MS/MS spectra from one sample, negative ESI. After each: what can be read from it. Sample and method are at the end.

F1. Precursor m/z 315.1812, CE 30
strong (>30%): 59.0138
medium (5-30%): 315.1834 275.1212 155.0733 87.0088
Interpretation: Composition C16H27O6-; not identified further. Confidence 0.97. Retention 7.0 min.
Annotated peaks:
59.0138 C2H3O2-
87.0088 C3H3O3-
315.1834 C16H27O6- precursor

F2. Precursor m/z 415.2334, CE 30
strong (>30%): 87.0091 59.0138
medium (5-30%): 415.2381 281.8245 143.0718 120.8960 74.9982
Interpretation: Composition C21H35O8-; not identified further. Confidence 0.98. Retention 7.0 min.
Annotated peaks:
59.0138 C2H3O2-
87.0091 C3H3O3-
143.0718 C7H11O3-
415.2381 C21H35O8- precursor

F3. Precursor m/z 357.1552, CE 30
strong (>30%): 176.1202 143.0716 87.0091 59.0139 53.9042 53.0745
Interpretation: Composition C17H25O8-; not identified further. Confidence 0.97. Retention 7.0 min.
Annotated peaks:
59.0139 C2H3O2-
87.0091 C3H3O3-
143.0716 C7H11O3-
176.1202 C12H16O-•

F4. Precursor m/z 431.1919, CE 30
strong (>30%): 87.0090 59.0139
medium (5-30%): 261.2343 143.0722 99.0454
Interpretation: Composition C20H31O10-; not identified further. Confidence 0.91. Retention 7.0 min.
Annotated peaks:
59.0139 C2H3O2-
87.0090 C3H3O3-
99.0454 C5H7O2-
143.0722 C7H11O3-

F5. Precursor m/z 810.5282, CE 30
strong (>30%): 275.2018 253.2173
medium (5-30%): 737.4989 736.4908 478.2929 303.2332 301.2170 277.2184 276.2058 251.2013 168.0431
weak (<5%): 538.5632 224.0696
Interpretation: Fragments are those of a phosphatidylcholine. Mass fits PC 16:1_18:4, C42H74NO8P, as [M+CH3COO]-. Retention 7.0 min.
Annotated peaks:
168.0431 C4H11NO4P-
224.0696 C7H15NO5P-
251.2013 C16H27O2-
253.2173 C16H29O2-
275.2018 C18H27O2-
301.2170 C20H29O2-
303.2332 C20H31O2-
478.2929 C23H45NO7P-
736.4908 C41H71NO8P-

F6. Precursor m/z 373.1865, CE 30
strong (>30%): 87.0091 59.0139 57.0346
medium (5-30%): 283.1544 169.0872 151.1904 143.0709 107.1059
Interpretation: Composition C18H29O8-; not identified further. Confidence 0.97. Retention 7.0 min.
Annotated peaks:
57.0346 C3H5O-
59.0139 C2H3O2-
87.0091 C3H3O3-
143.0709 C7H11O3-
169.0872 C9H13O3-
283.1544 C15H23O5-

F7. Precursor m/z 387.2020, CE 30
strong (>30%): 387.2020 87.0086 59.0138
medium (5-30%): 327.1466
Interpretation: Composition C19H31O8-; not identified further. Confidence 0.99. Retention 7.0 min.
Annotated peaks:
59.0138 C2H3O2-
87.0086 C3H3O3-
387.2020 C19H31O8- precursor

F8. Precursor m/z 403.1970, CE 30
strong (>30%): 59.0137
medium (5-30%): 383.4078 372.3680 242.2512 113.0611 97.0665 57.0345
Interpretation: Composition C19H31O9-; not identified further. Confidence 0.99. Retention 7.0 min.
Annotated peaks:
57.0345 C3H5O-
59.0137 C2H3O2-
97.0665 C6H9O-
113.0611 C6H9O2-

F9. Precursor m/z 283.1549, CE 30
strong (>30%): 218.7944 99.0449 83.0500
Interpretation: Composition C15H23O5-; not identified further. Confidence 0.90. Retention 7.0 min.
Annotated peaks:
83.0500 C5H7O-
99.0449 C5H7O2-

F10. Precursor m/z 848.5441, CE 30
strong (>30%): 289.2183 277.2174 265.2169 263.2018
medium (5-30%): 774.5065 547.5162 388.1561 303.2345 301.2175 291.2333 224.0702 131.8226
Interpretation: [M+CH3COO]- of PC 37:7, C45H76NO8P (rule-based lipid annotation). Retention 7.0 min.
Annotated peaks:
224.0702 C7H15NO5P-
263.2018 C17H27O2-
265.2169 C17H29O2-
277.2174 C18H29O2-
291.2333 C19H31O2-
301.2175 C20H29O2-
388.1561 C24H22NO4-
774.5065 C44H73NO8P-

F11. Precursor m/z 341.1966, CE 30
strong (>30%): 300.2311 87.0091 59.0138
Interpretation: Composition C18H29O6-; not identified further. Confidence 0.93. Retention 7.0 min.
Annotated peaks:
59.0138 C2H3O2-
87.0091 C3H3O3-

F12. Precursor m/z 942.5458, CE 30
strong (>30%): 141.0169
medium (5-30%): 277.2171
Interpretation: No confident match or formula. Retention 7.0 min.

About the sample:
Sample origin: Caenorhabditis elegans
MS platform: Thermo Orbitrap ID-X Tribrid
Preparation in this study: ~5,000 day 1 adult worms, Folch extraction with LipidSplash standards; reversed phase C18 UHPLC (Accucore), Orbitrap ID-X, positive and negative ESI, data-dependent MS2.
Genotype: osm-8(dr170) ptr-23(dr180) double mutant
Time: day 1 adult
Method: negative mode lipidomics, C18
Medium: NGM plates with OP50, 51 mM NaCl
Material: whole worms (day 1 adults)
Dataset: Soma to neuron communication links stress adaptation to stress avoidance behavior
